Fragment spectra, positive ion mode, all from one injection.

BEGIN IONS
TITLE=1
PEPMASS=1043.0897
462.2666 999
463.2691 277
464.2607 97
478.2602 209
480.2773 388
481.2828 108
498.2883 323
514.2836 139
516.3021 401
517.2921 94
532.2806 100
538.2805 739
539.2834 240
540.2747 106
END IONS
Unknown. Retention 226 s.

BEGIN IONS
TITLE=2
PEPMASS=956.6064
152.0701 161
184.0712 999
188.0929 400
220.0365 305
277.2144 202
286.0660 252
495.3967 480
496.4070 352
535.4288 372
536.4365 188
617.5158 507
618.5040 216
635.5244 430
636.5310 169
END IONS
Unassigned. Retention 424 s.

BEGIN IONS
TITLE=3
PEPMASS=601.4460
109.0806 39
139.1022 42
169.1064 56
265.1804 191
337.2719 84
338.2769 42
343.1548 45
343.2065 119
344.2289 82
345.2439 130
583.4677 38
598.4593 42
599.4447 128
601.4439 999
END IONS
Unassigned. Retention 538 s.

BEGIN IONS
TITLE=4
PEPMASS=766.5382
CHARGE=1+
119.0843 101 C9H11+
121.1003 93 C9H13+
164.0067 140
184.0723 706
203.1785 121 C15H23+
265.2502 137 C18H33O+
330.2763 110 C22H36NO+
339.2887 754 C21H39O3+
340.2900 151
623.5058 236 C41H67O4+
624.4946 113
625.5200 999 C41H69O4+
626.5228 490
627.5274 102
END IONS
Ion formula C43H77NO8P+; adduct and structure open. Class: Glycerophospholipids. (p = 0.99). Retention 617 s.

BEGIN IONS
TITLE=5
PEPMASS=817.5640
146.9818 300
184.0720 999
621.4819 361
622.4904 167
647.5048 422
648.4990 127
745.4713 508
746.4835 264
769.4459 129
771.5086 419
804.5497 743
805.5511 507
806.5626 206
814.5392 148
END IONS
Unknown. Retention 667 s.

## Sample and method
Source given for the study: animalia
Acquired on: maXis
Preparation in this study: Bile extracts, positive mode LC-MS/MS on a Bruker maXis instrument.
Material: bile
Method: positive mode LC-MS/MS, maXis
Title: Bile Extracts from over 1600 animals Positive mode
